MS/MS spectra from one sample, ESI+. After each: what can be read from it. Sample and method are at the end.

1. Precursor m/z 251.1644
> 85.0649 32
> 93.0699 30 C7H9+
> 95.0492 24 C6H7O+
> 95.0855 34 C7H11+
> 99.0441 41
> 105.0699 33 C8H9+
> 107.0856 50 C8H11+
> 109.0648 40 C7H9O+
> 109.1012 30 C8H13+
> 111.0804 34
> 119.0855 34 C9H11+
> 121.1012 36
> 123.0804 100
> 131.0855 31 C10H11+
> 133.1011 36
> 135.0804 56 C9H11O+
> 137.0961 23 C9H13O+
> 145.1012 48 C11H13+
> 147.1168 47 C11H15+
> 149.0962 36 C10H13O+
> 157.1012 32
> 159.1169 33 C12H15+
> 163.1118 31 C11H15O+
> 173.0962 30 C12H13O+
> 173.1325 44 C13H17+
> 175.1118 71 C12H15O+
> 177.0910 29 C11H13O2+
> 187.1481 31 C14H19+
> 191.1066 40 C12H15O2+
> 191.1430 65 C13H19O+
> 193.1223 30 C12H17O2+
> 205.1588 29 C14H21O+
> 209.1172 29
> 215.1432 42 C15H19O+
> 233.1536 83 C15H21O2+
> 251.1641 85 C15H23O3+ (precursor)
Call: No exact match. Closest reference: artemisinin, CC1CCC2C(C)C(=O)OC3OC4(C)CCC1C32OO4 ([M+H-H2O]+ 265.1434), shifted by -13.9793 (+H2 -O). 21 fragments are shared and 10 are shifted. That gives C15H23O3+. Treat the relationship as a lead only. RT = 7.7 min

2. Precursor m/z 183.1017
> 79.0544 5 C6H7+
> 81.0700 45 C6H9+
> 85.0649 4 C5H9O+
> 91.0542 11 C7H7+
> 93.0699 8 C7H9+
> 95.0855 29 C7H11+
> 97.0648 4 C6H9O+
> 99.0441 4 C5H7O2+
> 105.0699 8 C8H9+
> 107.0856 12 C8H11+
> 109.0648 93 C7H9O+
> 109.1012 15 C8H13+
> 113.9636 6
> 119.0855 5 C9H11+
> 123.0804 100
> 123.1167 18
> 125.0597 8 C7H9O2+
> 125.0961 4 C8H13O+
> 133.1012 25
> 137.0961 9 C9H13O+
> 137.1325 14
> 141.0910 26 C8H13O2+
> 147.1168 4
> 151.1117 23
> 165.0910 8 C10H13O2+
> 165.1275 6
> 183.1020 10 C10H15O3+ (precursor)
Call: Composition C10H15O3+; not identified further. (p = 0.99). RT = 7.8 min

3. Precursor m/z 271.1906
> 81.0701 5 C6H9+
> 83.0857 14 C6H11+
> 85.0649 7 C5H9O+
> 95.0855 19 C7H11+
> 97.0648 11 C6H9O+
> 101.0597 10 C5H9O2+
> 107.0855 19 C8H11+
> 109.1012 81 C8H13+
> 111.0804 8 C7H11O+
> 113.0596 5 C6H9O2+
> 115.0754 22 C6H11O2+
> 119.0855 19 C9H11+
> 121.1011 12
> 123.1168 8 C9H15+
> 125.0961 10 C8H13O+
> 125.1324 6 C9H17+
> 133.1011 10
> 135.0804 11 C9H11O+
> 137.0961 11 C9H13O+
> 143.0703 8 C7H11O3+
> 147.1168 5 C11H15+
> 149.1325 100 C11H17+
> 153.1274 6 C10H17O+
> 159.1169 12 C12H15+
> 165.1638 9 C12H21+
> 175.1480 11 C13H19+
> 177.1273 11 C12H17O+
> 189.1637 30 C14H21+
> 193.1587 9 C13H21O+
> 195.1378 8 C12H19O2+
> 207.1744 10 C14H23O+
> 213.1483 5 C12H21O3+
> 217.1588 28 C15H21O+
> 225.1849 9 C14H25O2+
> 235.1693 17 C15H23O2+
> 253.1799 18 C15H25O3+
Call: Composition C15H27O4+; not identified further. (p = 1.00). RT = 7.8 min

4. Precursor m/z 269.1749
> 81.0700 18 C6H9+
> 93.0699 13 C7H9+
> 95.0855 34 C7H11+
> 97.0648 22 C6H9O+
> 99.0441 13 C5H7O2+
> 107.0855 20 C8H11+
> 109.0648 22 C7H9O+
> 109.1012 35 C8H13+
> 111.0804 25 C7H11O+
> 113.0597 17 C6H9O2+
> 121.1012 22
> 123.0804 62
> 125.0961 14 C8H13O+
> 133.1012 12
> 135.0804 17 C9H11O+
> 137.0961 39 C9H13O+
> 141.0910 24 C8H13O2+
> 145.1012 12 C11H13+
> 147.1168 14 C11H15+
> 149.0962 15 C10H13O+
> 149.1325 12 C11H17+
> 153.0910 13 C9H13O2+
> 155.1066 19 C9H15O2+
> 159.1169 13 C12H15+
> 163.1118 12 C11H15O+
> 173.1325 18 C13H17+
> 177.0911 15
> 187.1481 16 C14H19+
> 191.1067 15 C12H15O2+
> 191.1430 14 C13H19O+
> 205.1587 46 C14H21O+
> 215.1433 26 C15H19O+
> 223.1692 40 C14H23O2+
> 233.1537 100 C15H21O2+
> 251.1642 68 C15H23O3+
> 269.1750 22 C15H25O4+ (precursor)
Call: Composition C15H25O4+; not identified further. (p = 0.99). RT = 7.8 min

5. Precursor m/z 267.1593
> 85.0649 13 C5H9O+
> 93.0699 13 C7H9+
> 95.0855 15 C7H11+
> 97.0648 20 C6H9O+
> 99.0440 26 C5H7O2+
> 107.0855 14 C8H11+
> 109.0648 26 C7H9O+
> 111.0804 12 C7H11O+
> 113.0597 16 C6H9O2+
> 119.0855 15 C9H11+
> 121.1011 15
> 123.0804 65
> 133.1011 14
> 137.0960 11 C9H13O+
> 139.0752 18 C8H11O2+
> 147.1167 11 C11H15+
> 149.0961 15 C10H13O+
> 151.0754 11 C9H11O2+
> 151.1118 10 C10H15O+
> 161.1325 12 C12H17+
> 163.1117 12 C11H15O+
> 169.0859 100 C9H13O3+
> 175.1117 11 C12H15O+
> 189.1273 26 C13H17O+
> 191.1066 17 C12H15O2+
> 193.1222 18 C12H17O2+
> 205.1223 15 C13H17O2+
> 207.1379 45 C13H19O2+
> 209.1171 20 C12H17O3+
> 217.1224 24 C14H17O2+
> 223.1327 12 C13H19O3+
> 231.1379 30 C15H19O2+
> 235.1329 39 C14H19O3+
> 249.0546 13
> 249.1483 29 C15H21O3+
> 267.1590 55 C15H23O4+ (precursor)
Call: Composition C15H23O4+; not identified further. (p = 1.00). RT = 7.8 min

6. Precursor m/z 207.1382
> 81.0701 8 C6H9+
> 85.0649 5 C5H9O+
> 91.0542 7 C7H7+
> 93.0699 9 C7H9+
> 95.0492 6 C6H7O+
> 95.0855 11 C7H11+
> 99.0440 7 C5H7O2+
> 105.0699 20 C8H9+
> 107.0855 23 C8H11+
> 109.0648 8 C7H9O+
> 109.1012 9 C8H13+
> 113.0597 78 C6H9O2+
> 119.0855 36 C9H11+
> 121.1011 24
> 123.0804 11
> 125.0960 5 C8H13O+
> 133.1011 100
> 135.1167 7 C10H15+
> 137.0961 19 C9H13O+
> 137.1324 8 C10H17+
> 147.0804 13 C10H11O+
> 147.1168 21 C11H15+
> 149.0961 27 C10H13O+
> 149.1325 13 C11H17+
> 151.0754 10 C9H11O2+
> 151.1116 6 C10H15O+
> 161.0962 9 C11H13O+
> 161.1325 56 C12H17+
> 165.0911 7 C10H13O2+
> 165.1274 22 C11H17O+
> 171.1165 6 C13H15+
> 179.1430 21 C12H19O+
> 189.0910 15
> 189.1273 21 C13H17O+
> 189.1636 8
> 207.1377 63 C13H19O2+ (precursor)
Call: Composition C13H19O2+; not identified further. (p = 1.00). RT = 7.8 min

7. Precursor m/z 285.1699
> 81.0701 7 C6H9+
> 85.0649 11 C5H9O+
> 93.0699 4 C7H9+
> 95.0855 7 C7H11+
> 97.0648 100 C6H9O+
> 99.0440 13 C5H7O2+
> 99.0804 6 C6H11O+
> 101.0597 15 C5H9O2+
> 107.0855 13 C8H11+
> 109.0648 9 C7H9O+
> 109.1012 9 C8H13+
> 111.0804 7 C7H11O+
> 113.0597 20 C6H9O2+
> 119.0855 6 C9H11+
> 121.1012 12
> 123.0804 25
> 125.0961 10 C8H13O+
> 127.0753 10 C7H11O2+
> 133.1012 12
> 137.0962 6 C9H13O+
> 149.0961 7 C10H13O+
> 161.1325 13 C12H17+
> 163.1116 6 C11H15O+
> 167.1067 8 C10H15O2+
> 169.0860 8 C9H13O3+
> 170.0893 8
> 179.1430 8 C12H19O+
> 181.1222 5 C11H17O2+
> 189.1275 6 C13H17O+
> 207.1379 13 C13H19O2+
> 227.1274 5 C12H19O4+
> 249.1484 5 C15H21O3+
Call: Ion C15H25O5+, likely [M+H]+ of C15H24O5; structure open. (p = 0.71). RT = 7.8 min

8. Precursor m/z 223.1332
> 81.0701 19 C6H9+
> 93.0699 24 C7H9+
> 95.0492 26 C6H7O+
> 95.0855 24 C7H11+
> 97.0648 16 C6H9O+
> 99.0441 100 C5H7O2+
> 105.0699 21 C8H9+
> 107.0855 37 C8H11+
> 109.0649 16 C7H9O+
> 109.1012 24 C8H13+
> 111.0441 16 C6H7O2+
> 111.0805 15 C7H11O+
> 119.0855 23 C9H11+
> 121.1012 49
> 123.0804 24
> 125.0961 14 C8H13O+
> 127.0753 18 C7H11O2+
> 131.0856 14 C10H11+
> 135.0804 15 C9H11O+
> 135.1168 19 C10H15+
> 137.0960 12 C9H13O+
> 145.1012 48 C11H13+
> 147.1168 29 C11H15+
> 149.0961 43 C10H13O+
> 149.1325 24 C11H17+
> 159.1168 27 C12H15+
> 163.1117 54 C11H15O+
> 163.1481 15
> 165.0910 23 C10H13O2+
> 165.1274 16 C11H17O+
> 177.1274 18 C12H17O+
> 187.1481 13
> 191.1066 38 C12H15O2+
> 205.1223 20 C13H17O2+
> 205.1587 18
> 223.1316 31 C13H19O3+ (precursor)
Call: Composition C13H19O3+; not identified further. (p = 1.00). RT = 7.8 min

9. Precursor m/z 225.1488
> 79.0544 14 C6H7+
> 81.0700 44 C6H9+
> 83.0857 14 C6H11+
> 91.0542 17 C7H7+
> 93.0699 24 C7H9+
> 95.0492 11 C6H7O+
> 95.0855 60 C7H11+
> 97.0648 69 C6H9O+
> 99.0440 39 C5H7O2+
> 105.0699 31 C8H9+
> 107.0855 31 C8H11+
> 109.0648 19 C7H9O+
> 109.1012 21 C8H13+
> 111.0804 13 C7H11O+
> 113.0597 33 C6H9O2+
> 119.0855 53 C9H11+
> 121.1011 49
> 123.0804 39
> 123.1167 12 C9H15+
> 133.1011 56
> 135.1167 19 C10H15+
> 137.0961 21 C9H13O+
> 137.1324 18 C10H17+
> 147.1168 27 C11H15+
> 149.0961 18 C10H13O+
> 151.0754 14 C9H11O2+
> 151.1118 16 C10H15O+
> 161.1325 100 C12H17+
> 165.0910 22 C10H13O2+
> 165.1274 31 C11H17O+
> 167.1067 12 C10H15O2+
> 171.1167 25 C13H15+
> 179.1429 47 C12H19O+
> 189.1273 42 C13H17O+
> 207.1379 46 C13H19O2+
> 225.1484 14 C13H21O3+ (precursor)
Call: Composition C13H21O3+; not identified further. (p = 1.00). RT = 7.8 min

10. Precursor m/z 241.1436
> 81.0700 8 C6H9+
> 93.0699 8 C7H9+
> 95.0491 7 C6H7O+
> 95.0855 8 C7H11+
> 97.0648 7 C6H9O+
> 105.0698 6 C8H9+
> 107.0855 11 C8H11+
> 109.0648 48 C7H9O+
> 109.1012 7 C8H13+
> 111.0804 5 C7H11O+
> 115.0753 5 C6H11O2+
> 121.1012 38
> 123.0804 100
> 127.0753 18 C7H11O2+
> 139.1117 7 C9H15O+
> 141.0909 14 C8H13O2+
> 145.1012 13 C11H13+
> 147.1168 11 C11H15+
> 149.0961 36 C10H13O+
> 149.1324 5 C11H17+
> 151.0753 7 C9H11O2+
> 163.1117 18 C11H15O+
> 163.1480 5 C12H19+
> 167.1067 4 C10H15O2+
> 173.0961 8 C12H13O+
> 183.1015 72 C10H15O3+
> 191.1065 14 C12H15O2+
> 223.1692 36
Call: Composition C13H21O4+; not identified further. (p = 1.00). RT = 7.8 min

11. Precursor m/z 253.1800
> 81.0700 36 C6H9+
> 83.0857 35 C6H11+
> 93.0699 29 C7H9+
> 95.0855 56 C7H11+
> 97.0648 27 C6H9O+
> 105.0699 34 C8H9+
> 107.0855 78 C8H11+
> 109.1012 84 C8H13+
> 111.0805 27 C7H11O+
> 113.0597 25 C6H9O2+
> 115.0754 25 C6H11O2+
> 119.0855 64 C9H11+
> 121.1011 55
> 123.0804 100
> 125.0960 31 C8H13O+
> 133.1011 72
> 135.0804 47 C9H11O+
> 135.1167 30 C10H15+
> 137.0961 39 C9H13O+
> 147.1168 57 C11H15+
> 149.1326 35 C11H17+
> 157.1012 39 C12H13+
> 159.1169 97 C12H15+
> 161.0961 34
> 161.1324 28 C12H17+
> 173.1325 68 C13H17+
> 175.1118 49 C12H15O+
> 175.1481 40 C13H19+
> 177.1274 42 C12H17O+
> 179.1060 29 C11H15O2+
> 193.1223 33 C12H17O2+
> 199.1480 47 C15H19+
> 217.1588 89 C15H21O+
> 235.1329 33
> 235.1694 64 C15H23O2+
> 253.1796 43 C15H25O3+ (precursor)
Call: Composition C15H25O3+; not identified further. (p = 1.00). RT = 7.9 min

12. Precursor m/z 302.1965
> 81.0700 10 C6H9+
> 83.0857 6 C6H11+
> 93.0699 6 C7H9+
> 95.0856 19 C7H11+
> 97.0648 47 C6H9O+
> 99.0440 8 C5H7O2+
> 107.0855 10 C8H11+
> 109.0649 6 C7H9O+
> 109.1012 19 C8H13+
> 111.0805 10 C7H11O+
> 113.0597 50 C6H9O2+
> 115.0754 5 C6H11O2+
> 119.0855 9 C9H11+
> 121.1012 12
> 123.0804 9
> 123.1168 19 C9H15+
> 133.1011 32
> 137.0961 9 C9H13O+
> 139.0754 5 C8H11O2+
> 147.1168 12 C11H15+
> 151.1118 100 C10H15O+
> 161.1325 74 C12H17+
> 165.1274 6 C11H17O+
> 169.1223 21 C10H17O2+
> 175.1481 13 C13H19+
> 179.1431 12 C12H19O+
> 189.1274 19 C13H17O+
> 193.1223 7 C12H17O2+
> 193.1586 8 C13H21O+
> 207.1380 61 C13H19O2+
> 210.1853 14 C13H24NO+
> 211.1328 9 C12H19O3+
> 225.1486 95 C13H21O3+
> 228.1959 18 C13H26NO2+
> 253.1432 6 C14H21O4+
> 285.2060 9
Call: Ion C15H28NO5+, likely [M+NH4]+ of C15H24O5; structure open. (p = 0.98). RT = 7.9 min

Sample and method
Source given for the study: environmental samples
Mass spectrometer: Q Exactive
Preparation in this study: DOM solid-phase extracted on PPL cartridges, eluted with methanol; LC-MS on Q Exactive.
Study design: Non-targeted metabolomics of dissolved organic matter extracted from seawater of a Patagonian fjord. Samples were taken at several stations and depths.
Run details: extract: PPL solid-phase extraction, methanol; setting: water depth 18 m; material: seawater dissolved organic matter (PPL extract)
Title: DOM - Patagonia Fjord
